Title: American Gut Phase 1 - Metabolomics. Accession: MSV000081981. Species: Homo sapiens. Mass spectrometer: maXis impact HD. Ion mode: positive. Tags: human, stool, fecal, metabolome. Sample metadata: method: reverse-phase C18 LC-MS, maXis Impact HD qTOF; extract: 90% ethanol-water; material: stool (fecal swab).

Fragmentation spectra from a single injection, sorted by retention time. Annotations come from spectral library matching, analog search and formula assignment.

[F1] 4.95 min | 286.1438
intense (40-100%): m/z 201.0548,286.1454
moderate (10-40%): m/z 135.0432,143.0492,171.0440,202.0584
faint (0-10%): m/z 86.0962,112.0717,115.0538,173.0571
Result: Formula C17H19NO3, ion [M+H]+. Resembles Piperine (O=C(C=CC=Cc1ccc2c(c1)OCO2)N1CCCCC1) but not peak for peak; possibly an isomer.
Peak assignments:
286.1454: C17H20NO3+ (precursor)
201.0548: C12H9O3+ loss of C5H11N
171.0440: C11H7O2+
143.0492: C10H7O+
135.0432: C8H7O2+
115.0538: C9H7+
86.0962: C5H12N+

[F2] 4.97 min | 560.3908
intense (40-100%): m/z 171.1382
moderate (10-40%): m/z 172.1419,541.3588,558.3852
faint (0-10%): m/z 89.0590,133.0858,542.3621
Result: No annotation.

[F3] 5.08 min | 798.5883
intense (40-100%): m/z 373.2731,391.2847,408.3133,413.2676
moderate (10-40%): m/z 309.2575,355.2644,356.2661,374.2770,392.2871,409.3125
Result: The ion is C48H80NO8+. Another ion of the same compound would help confirm this.
Peak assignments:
413.2676: C26H37O4+
391.2847: C24H39O4+
373.2731: C24H37O3+
355.2644: C24H35O2+
309.2575: C23H33+

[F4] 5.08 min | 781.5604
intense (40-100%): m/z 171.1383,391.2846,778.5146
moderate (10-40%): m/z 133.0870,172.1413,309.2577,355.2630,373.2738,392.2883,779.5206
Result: The ion is C48H77O8+.
Peak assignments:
391.2846: C24H39O4+
373.2738: C24H37O3+
355.2630: C24H35O2+
309.2577: C23H33+
171.1383: C10H19O2+

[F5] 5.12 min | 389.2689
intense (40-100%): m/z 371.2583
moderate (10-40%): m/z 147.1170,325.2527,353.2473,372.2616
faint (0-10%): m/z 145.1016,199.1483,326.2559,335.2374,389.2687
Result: The ion is C24H37O4+.
Peak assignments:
389.2687: C24H37O4+ (precursor)
371.2583: C24H35O3+ loss of H2O
353.2473: C24H33O2+ loss of 2 H2O
335.2374: C24H31O+ loss of 3 H2O
325.2527: C23H33O+ loss of CH2O2 + H2O
199.1483: C15H19+
147.1170: C11H15+
145.1016: C11H13+

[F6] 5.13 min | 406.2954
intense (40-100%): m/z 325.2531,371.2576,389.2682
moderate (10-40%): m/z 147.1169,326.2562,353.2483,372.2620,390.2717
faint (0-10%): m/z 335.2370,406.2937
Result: Likely formula C24H36O4 ([M+NH4]+, ion C24H40NO4+). Class: Steroids and steroid derivatives.
Chance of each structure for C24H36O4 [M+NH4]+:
0.40 3,12-Diketocholanic acid, CC(CCC(=O)O)C1CCC2C3CCC4CC(=O)CCC4(C)C3CC(=O)C12C
0.03 3,7-Diketocholanic acid, CC(CCC(=O)O)C1CCC2C3C(=O)CC4CC(=O)CCC4(C)C3CCC12C
0.57 other
Peak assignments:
406.2937: C24H40NO4+ (precursor)
389.2682: C24H37O4+ loss of NH3
371.2576: C24H35O3+ loss of H2O + NH3
353.2483: C24H33O2+ loss of 2 H2O + NH3
335.2370: C24H31O+ loss of H9NO3
325.2531: C23H33O+ loss of CH7NO3
147.1169: C11H15+

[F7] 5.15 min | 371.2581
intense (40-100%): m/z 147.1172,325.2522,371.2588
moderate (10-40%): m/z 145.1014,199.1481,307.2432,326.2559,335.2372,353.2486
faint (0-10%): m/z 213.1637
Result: The ion is C24H35O3+. Class: Steroids and steroid derivatives. Possibly formed in the source. May be an in-source fragment of F5.
Peak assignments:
371.2588: C24H35O3+ (precursor)
353.2486: C24H33O2+ loss of H2O
335.2372: C24H31O+ loss of 2 H2O
325.2522: C23H33O+ loss of CH2O2
307.2432: C23H31+ loss of CH2O2 + H2O
213.1637: C16H21+
199.1481: C15H19+
147.1172: C11H15+
145.1014: C11H13+

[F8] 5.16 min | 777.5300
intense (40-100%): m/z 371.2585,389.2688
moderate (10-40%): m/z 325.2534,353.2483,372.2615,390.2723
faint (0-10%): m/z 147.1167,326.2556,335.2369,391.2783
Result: The ion is C48H73O8+. Class: Steroids and steroid derivatives.
Peak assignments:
389.2688: C24H37O4+
371.2585: C24H35O3+
353.2483: C24H33O2+
335.2369: C24H31O+
325.2534: C23H33O+
147.1167: C11H15+

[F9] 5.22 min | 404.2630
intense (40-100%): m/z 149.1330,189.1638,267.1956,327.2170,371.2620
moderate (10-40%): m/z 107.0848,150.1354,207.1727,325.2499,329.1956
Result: Likely formula C20H34O7 ([M+NH4]+, ion C20H38NO7+).
Peak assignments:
329.1956: C17H29O6+ loss of C3H9NO
327.2170: C18H31O5+ loss of C2H7NO2
267.1956: C16H27O3+
207.1727: C14H23O+
189.1638: C14H21+
149.1330: C11H17+
107.0848: C8H11+

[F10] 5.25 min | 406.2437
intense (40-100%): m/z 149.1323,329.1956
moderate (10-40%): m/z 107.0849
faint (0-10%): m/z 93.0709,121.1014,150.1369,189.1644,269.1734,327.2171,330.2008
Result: Likely formula C19H32O8 ([M+NH4]+, ion C19H36NO8+). Class: Carboxylic acids and derivatives.
Peak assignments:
329.1956: C17H29O6+ loss of C2H7NO2
327.2171: C18H31O5+ loss of CH5NO3
269.1734: C15H25O4+
189.1644: C14H21+
149.1323: C11H17+
121.1014: C9H13+
107.0849: C8H11+

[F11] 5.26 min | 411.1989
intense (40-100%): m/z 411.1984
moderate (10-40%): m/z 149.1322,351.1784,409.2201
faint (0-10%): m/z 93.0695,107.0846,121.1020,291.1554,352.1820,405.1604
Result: Likely formula C19H32O8 ([M+Na]+, ion C19H32NaO8+). Class: Carboxylic acids and derivatives.
Peak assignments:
411.1984: C19H32NaO8+ (precursor)
291.1554: C15H24NaO4+
149.1322: C11H17+
107.0846: C8H11+
93.0695: C7H9+

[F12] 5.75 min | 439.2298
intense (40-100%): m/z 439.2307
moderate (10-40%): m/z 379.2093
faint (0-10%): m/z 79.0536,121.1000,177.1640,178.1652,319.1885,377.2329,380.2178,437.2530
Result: Likely formula C21H36O8 ([M+Na]+, ion C21H36NaO8+). Class: Carboxylic acids and derivatives.
Peak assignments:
439.2307: C21H36NaO8+ (precursor)
379.2093: C19H32NaO6+ loss of C2H4O2
177.1640: C13H21+
121.1000: C9H13+
79.0536: C6H7+

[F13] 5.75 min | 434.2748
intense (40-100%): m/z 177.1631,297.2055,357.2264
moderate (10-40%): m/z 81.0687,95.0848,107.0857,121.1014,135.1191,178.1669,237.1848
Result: Likely formula C21H36O8 ([M+NH4]+, ion C21H40NO8+). Class: Carboxylic acids and derivatives.
Chance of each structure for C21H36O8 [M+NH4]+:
0.08 [7-acetyloxy-4,4-bis(3-acetyloxypropyl)heptyl] acetate, CC(=O)OCCCC(CCCOC(C)=O)(CCCOC(C)=O)CCCOC(C)=O
0.05 [(2S,3S,4R)-2,3,4-triacetyloxytridecyl] acetate, CCCCCCCCCC(OC(C)=O)C(OC(C)=O)C(COC(C)=O)OC(C)=O
0.87 other
Peak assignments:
357.2264: C19H33O6+ loss of C2H7NO2
297.2055: C17H29O4+
237.1848: C15H25O2+
177.1631: C13H21+
121.1014: C9H13+
107.0857: C8H11+
95.0848: C7H11+

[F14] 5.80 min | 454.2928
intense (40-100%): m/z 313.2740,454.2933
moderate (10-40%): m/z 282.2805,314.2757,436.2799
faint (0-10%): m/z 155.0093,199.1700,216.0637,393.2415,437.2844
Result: Lipid: LPE 16:0 (C21H44NO7P, [M+H]+). Branching and the place of the chain on the backbone are not determined.
Peak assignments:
454.2933: C21H45NO7P+ (precursor)
436.2799: C21H43NO6P+ loss of H2O
393.2415: C19H38O6P+ loss of C2H7NO
313.2740: C19H37O3+
216.0637: C5H15NO6P+
199.1700: C12H23O2+
155.0093: C3H8O5P+

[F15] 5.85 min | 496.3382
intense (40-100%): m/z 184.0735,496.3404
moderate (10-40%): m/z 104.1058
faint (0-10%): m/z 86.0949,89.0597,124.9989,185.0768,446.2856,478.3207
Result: Fragments are those of a lysophosphatidylcholine. Mass fits LPC 16:0, C24H50NO7P, as [M+H]+.
Peak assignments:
496.3404: C24H51NO7P+ (precursor)
184.0735: C5H15NO4P+
124.9989: C2H6O4P+

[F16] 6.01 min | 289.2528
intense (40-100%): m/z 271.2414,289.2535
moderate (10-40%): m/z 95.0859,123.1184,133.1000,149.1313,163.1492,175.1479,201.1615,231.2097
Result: The ion is C20H33O+.
Peak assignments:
289.2535: C20H33O+ (precursor)
271.2414: C20H31+ loss of H2O
231.2097: C17H27+ loss of C3H6O
175.1479: C13H19+
149.1313: C11H17+
95.0859: C7H11+

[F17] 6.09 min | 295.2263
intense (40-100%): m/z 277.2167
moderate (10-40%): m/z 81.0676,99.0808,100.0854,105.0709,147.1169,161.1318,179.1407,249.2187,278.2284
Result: The ion is C18H31O3+.
Peak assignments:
277.2167: C18H29O2+ loss of H2O
161.1318: C12H17+
147.1169: C11H15+
99.0808: C6H11O+

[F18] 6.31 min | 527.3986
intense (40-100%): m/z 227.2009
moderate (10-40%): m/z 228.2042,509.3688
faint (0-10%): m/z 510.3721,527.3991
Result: No confident match or formula.

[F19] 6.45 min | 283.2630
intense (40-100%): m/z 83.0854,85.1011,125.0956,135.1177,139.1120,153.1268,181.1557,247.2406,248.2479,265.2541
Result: The ion is C18H35O2+.
Peak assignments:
247.2406: C18H31+ loss of 2 H2O
153.1268: C10H17O+
139.1120: C9H15O+
125.0956: C8H13O+
85.1011: C6H13+
83.0854: C6H11+

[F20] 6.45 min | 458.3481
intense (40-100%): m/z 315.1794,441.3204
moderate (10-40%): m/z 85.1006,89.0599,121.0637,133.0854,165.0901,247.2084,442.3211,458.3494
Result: Likely formula C25H44O6 ([M+NH4]+, ion C25H48NO6+). Class: Benzene and substituted derivatives.
Chance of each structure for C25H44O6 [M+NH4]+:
0.50 CCCCCCC(C)(C)c1ccc(OCCOCCOCCOCCOCCO)cc1
0.06 CCCCCCCCCc1ccc(OCCOCCOCCOCCOCCO)cc1
0.04 CCC(C)CCC(CC)c1ccc(OCCOCCOCCOCCOCCO)cc1
0.04 CCCCCC(C)(CC)c1ccc(OCCOCCOCCOCCOCCO)cc1
0.36 other
Peak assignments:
458.3494: C25H48NO6+ (precursor)
441.3204: C25H45O6+ loss of NH3
315.1794: C16H27O6+
165.0901: C10H13O2+
121.0637: C8H9O+
85.1006: C6H13+

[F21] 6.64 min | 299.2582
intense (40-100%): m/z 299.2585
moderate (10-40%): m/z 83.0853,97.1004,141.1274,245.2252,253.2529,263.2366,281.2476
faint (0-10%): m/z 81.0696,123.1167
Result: The ion is C18H35O3+. Class: Fatty Acyls.
Peak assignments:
299.2585: C18H35O3+ (precursor)
281.2476: C18H33O2+ loss of H2O
263.2366: C18H31O+ loss of 2 H2O
253.2529: C17H33O+ loss of CH2O2
245.2252: C18H29+ loss of 3 H2O
141.1274: C9H17O+
123.1167: C9H15+
97.1004: C7H13+
83.0853: C6H11+
81.0696: C6H9+

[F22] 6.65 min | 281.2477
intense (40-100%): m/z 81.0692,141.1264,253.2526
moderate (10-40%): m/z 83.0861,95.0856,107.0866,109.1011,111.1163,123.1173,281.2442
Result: The ion is C18H33O2+. May be an in-source fragment of F21.
Peak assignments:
281.2442: C18H33O2+ (precursor)
253.2526: C17H33O+ loss of CO
141.1264: C9H17O+
123.1173: C9H15+
111.1163: C8H15+
109.1011: C8H13+
95.0856: C7H11+
83.0861: C6H11+
81.0692: C6H9+

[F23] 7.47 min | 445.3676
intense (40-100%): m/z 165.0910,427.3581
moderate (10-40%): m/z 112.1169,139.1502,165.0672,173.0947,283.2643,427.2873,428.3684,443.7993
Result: The ion is C29H49O3+.
Peak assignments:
427.3581: C29H47O2+ loss of H2O
283.2643: C18H35O2+
165.0910: C10H13O2+

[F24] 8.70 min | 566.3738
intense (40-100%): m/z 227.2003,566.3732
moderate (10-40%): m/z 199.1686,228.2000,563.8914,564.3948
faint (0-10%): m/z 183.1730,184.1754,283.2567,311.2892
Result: Not annotated.

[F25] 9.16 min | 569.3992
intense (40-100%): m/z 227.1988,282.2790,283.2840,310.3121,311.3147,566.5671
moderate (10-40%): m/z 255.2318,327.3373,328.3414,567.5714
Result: No annotation.

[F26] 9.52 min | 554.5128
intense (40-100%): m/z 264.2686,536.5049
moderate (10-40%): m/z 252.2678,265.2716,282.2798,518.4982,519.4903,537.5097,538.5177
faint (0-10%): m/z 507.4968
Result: Likely formula C34H67NO4 ([M+H]+, ion C34H68NO4+). Class: Organooxygen compounds.
Peak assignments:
536.5049: C34H66NO3+ loss of H2O
282.2798: C18H36NO+
264.2686: C18H34N+
252.2678: C17H34N+

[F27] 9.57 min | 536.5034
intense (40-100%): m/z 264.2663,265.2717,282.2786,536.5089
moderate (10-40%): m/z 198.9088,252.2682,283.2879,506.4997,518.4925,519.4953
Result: Level 3: Cer 18:1;O2/16:1 | C34H65NO3 | [M+H]+. Co-elutes with F26, which gives this ion as a fragment: possibly formed in the source.
Peak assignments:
536.5089: C34H66NO3+ (precursor)
518.4925: C34H64NO2+ loss of H2O
282.2786: C18H36NO+
252.2682: C17H34N+

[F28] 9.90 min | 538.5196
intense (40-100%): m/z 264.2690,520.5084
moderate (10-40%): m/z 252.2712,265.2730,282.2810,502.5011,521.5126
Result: [M+H]+ of Cer 18:1;O2/16:0, C34H67NO3 (rule-based lipid annotation). Double-bond positions are not determined.
Peak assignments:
520.5084: C34H66NO2+ loss of H2O
264.2690: C18H34N+
